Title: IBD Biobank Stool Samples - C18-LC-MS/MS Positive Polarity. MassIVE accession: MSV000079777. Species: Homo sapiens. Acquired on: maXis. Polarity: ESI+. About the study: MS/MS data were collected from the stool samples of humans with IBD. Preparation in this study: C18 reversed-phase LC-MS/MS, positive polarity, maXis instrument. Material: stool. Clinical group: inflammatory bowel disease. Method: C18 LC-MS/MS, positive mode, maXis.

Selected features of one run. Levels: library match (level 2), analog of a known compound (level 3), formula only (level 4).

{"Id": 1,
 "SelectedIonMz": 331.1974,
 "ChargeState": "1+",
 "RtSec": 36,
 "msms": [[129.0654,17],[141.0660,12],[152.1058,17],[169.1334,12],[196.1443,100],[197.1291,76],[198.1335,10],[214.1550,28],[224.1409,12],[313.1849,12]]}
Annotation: C14H27N4O5+; most likely C14H26N4O5 as [M+H]+. No structure assigned.
Annotated peaks: 129.0654 C5H9N2O2+ | 141.0660 C6H9N2O2+ | 152.1058 C9H14NO+ | 169.1334 C9H17N2O+ | 196.1443 C10H18N3O+ | 197.1291 C10H17N2O2+ | 214.1550 C10H20N3O2+ | 313.1849 C14H25N4O4+ (loss of H2O)
Possible structures for C14H26N4O5 [M+H]+ (probability): Gln-Leu-Ala, CC(C)CC(NC(=O)C(N)CCC(N)=O)C(=O)NC(C)C(=O)O: 0.45 | Gln-Ile-Ala, CCC(C)C(NC(=O)C(N)CCC(N)=O)C(=O)NC(C)C(=O)O: 0.11 | something else: 0.44

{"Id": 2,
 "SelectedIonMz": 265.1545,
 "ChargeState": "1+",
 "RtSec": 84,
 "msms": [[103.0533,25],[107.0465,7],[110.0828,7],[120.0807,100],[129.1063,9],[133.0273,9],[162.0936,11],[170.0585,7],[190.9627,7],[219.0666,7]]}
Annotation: C14H21N2O3+; most likely C14H20N2O3 as [M+H]+. No structure assigned.
Annotated peaks: 103.0533 C8H7+ | 120.0807 C8H10N+ | 133.0273 C8H5O2+ | 170.0585 C11H8NO+ (loss of C3H13NO2)

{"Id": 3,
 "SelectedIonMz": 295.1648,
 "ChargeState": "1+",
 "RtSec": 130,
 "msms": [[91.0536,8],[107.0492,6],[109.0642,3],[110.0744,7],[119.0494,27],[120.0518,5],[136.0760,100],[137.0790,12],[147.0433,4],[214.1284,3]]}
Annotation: [M+H]+ of C15H22N2O4: H-Tyr-Leu-OH, CC(C)CC(NC(=O)C(N)Cc1ccc(O)cc1)C(=O)O, or an isomer much like it. Likely class: Carboxylic acids and derivatives.
Annotated peaks: 91.0536 C7H7+ | 107.0492 C7H7O+ | 119.0494 C8H7O+ | 136.0760 C8H10NO+
Possible structures for C15H22N2O4 [M+H]+ (probability): H-Tyr-Leu-OH, CC(C)CC(NC(=O)C(N)Cc1ccc(O)cc1)C(=O)O: 0.38 | H-Tyr-Ile-OH, CCC(C)C(NC(=O)C(N)Cc1ccc(O)cc1)C(=O)O: 0.09 | something else: 0.53

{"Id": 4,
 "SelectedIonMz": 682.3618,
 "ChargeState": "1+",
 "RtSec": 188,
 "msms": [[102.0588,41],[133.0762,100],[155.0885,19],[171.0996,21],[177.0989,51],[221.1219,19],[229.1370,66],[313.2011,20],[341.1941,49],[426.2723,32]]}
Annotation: Level 4: C37H44FN9O3 | [M+H]+.
Annotated peaks: 229.1370 C16H18F+

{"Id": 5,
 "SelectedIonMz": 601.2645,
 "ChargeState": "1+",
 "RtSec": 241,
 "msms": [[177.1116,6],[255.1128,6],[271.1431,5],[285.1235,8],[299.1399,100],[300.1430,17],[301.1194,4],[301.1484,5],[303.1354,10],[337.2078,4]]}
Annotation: C33H37N4O7+; most likely C33H36N4O7 as [M+H]+. No structure assigned.
Annotated peaks: 255.1128 C15H15N2O2+ | 271.1431 C16H19N2O2+ | 285.1235 C16H17N2O3+

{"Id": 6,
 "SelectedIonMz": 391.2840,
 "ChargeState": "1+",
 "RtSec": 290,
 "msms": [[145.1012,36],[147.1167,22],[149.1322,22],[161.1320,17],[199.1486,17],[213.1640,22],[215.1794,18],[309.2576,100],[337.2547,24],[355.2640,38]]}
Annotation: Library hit: 12-Ketolithocholic acid; C24H38O4; [M+H]+; CC(CCC(=O)O)C1CCC2C3CCC4CC(O)CCC4(C)C3CC(=O)C12C.
Annotated peaks: 145.1012 C11H13+ | 147.1167 C11H15+ | 149.1322 C11H17+ | 161.1320 C12H17+ | 199.1486 C15H19+ | 213.1640 C16H21+ | 215.1794 C16H23+ | 309.2576 C23H33+ (loss of CH6O4) | 355.2640 C24H35O2+ (loss of 2 H2O)

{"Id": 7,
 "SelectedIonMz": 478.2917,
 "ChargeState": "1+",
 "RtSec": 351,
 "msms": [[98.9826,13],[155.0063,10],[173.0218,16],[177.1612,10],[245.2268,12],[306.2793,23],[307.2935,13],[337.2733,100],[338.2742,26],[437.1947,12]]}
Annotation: Lipid: LPE 18:2 (C23H44NO7P, [M+H]+).
Annotated peaks: 245.2268 C18H29+ | 306.2793 C20H36NO+ | 337.2733 C21H37O3+

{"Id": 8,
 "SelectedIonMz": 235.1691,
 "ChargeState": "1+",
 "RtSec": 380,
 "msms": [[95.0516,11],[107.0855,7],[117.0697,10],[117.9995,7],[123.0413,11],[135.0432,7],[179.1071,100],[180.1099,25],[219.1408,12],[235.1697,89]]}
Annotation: C15H23O2+; most likely C15H22O2 as [M+H]+. No structure assigned.
Annotated peaks: 107.0855 C8H11+ | 117.0697 C9H9+ | 135.0432 C8H7O2+ | 179.1071 C11H15O2+ (loss of C4H8) | 235.1697 C15H23O2+ (precursor)

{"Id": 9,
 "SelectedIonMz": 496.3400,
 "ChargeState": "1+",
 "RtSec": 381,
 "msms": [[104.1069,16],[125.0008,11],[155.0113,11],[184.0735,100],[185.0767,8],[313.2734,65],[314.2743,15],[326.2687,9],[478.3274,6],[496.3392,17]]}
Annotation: Lipid: LPC 16:0 (C24H50NO7P, [M+H]+).
Annotated peaks: 104.1069 C5H14NO+ | 184.0735 C5H15NO4P+ | 313.2734 C19H37O3+ | 326.2687 C19H36NO3+ | 478.3274 C24H49NO6P+ (loss of H2O) | 496.3392 C24H51NO7P+ (precursor)

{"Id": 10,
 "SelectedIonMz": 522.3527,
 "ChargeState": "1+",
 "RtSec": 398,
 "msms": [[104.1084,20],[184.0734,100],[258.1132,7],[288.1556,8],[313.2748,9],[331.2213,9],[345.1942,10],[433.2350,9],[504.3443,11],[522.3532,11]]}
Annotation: The ion is C26H53NO7P+.
Annotated peaks: 184.0734 C5H15NO4P+ | 288.1556 C10H27NO6P+ | 313.2748 C19H37O3+ | 504.3443 C26H51NO6P+ (loss of H2O) | 522.3532 C26H53NO7P+ (precursor)

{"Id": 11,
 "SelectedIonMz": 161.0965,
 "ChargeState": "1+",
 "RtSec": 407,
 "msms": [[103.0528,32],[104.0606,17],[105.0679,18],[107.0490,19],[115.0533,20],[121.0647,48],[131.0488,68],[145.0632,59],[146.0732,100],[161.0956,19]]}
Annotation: The ion is C11H13O+.
Annotated peaks: 103.0528 C8H7+ (loss of C3H6O) | 104.0606 C8H8+• | 107.0490 C7H7O+ (loss of C4H6) | 115.0533 C9H7+ (loss of C2H6O) | 121.0647 C8H9O+ (loss of C3H4) | 131.0488 C9H7O+ (loss of C2H6) | 145.0632 C10H9O+ (loss of CH4) | 146.0732 C10H10O+• | 161.0956 C11H13O+ (precursor)

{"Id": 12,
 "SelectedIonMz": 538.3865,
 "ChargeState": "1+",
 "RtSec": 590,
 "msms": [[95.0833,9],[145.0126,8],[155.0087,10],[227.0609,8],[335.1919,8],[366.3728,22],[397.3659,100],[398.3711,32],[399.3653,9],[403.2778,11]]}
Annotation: lysophosphatidylethanolamine; LPE 22:0; C27H56NO7P; [M+H]+.
Annotated peaks: 155.0087 C3H8O5P+ | 366.3728 C24H48NO+ | 397.3659 C25H49O3+

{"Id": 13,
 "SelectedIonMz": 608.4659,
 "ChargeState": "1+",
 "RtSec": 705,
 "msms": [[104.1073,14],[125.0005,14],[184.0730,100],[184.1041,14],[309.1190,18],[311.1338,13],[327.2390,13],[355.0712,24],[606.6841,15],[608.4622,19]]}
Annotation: Lipid: LPC 24:0 (C32H66NO7P, [M+H]+).
Annotated peaks: 104.1073 C5H14NO+ | 125.0005 C2H6O4P+ | 184.0730 C5H15NO4P+ | 608.4622 C32H67NO7P+ (precursor)

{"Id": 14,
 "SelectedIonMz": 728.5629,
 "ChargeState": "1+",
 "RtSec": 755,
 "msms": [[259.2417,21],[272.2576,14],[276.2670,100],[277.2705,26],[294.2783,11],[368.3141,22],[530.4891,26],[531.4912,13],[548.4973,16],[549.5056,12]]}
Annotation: Lipid HexCer 35:2;O3 (C41H77NO9, [M+H]+); chains and positions are not fixed.
Annotated peaks: 259.2417 C19H31+ | 272.2576 C16H34NO2+ | 276.2670 C19H34N+ | 294.2783 C19H36NO+ | 368.3141 C22H42NO3+ | 530.4891 C35H64NO2+ | 548.4973 C39H64O+•
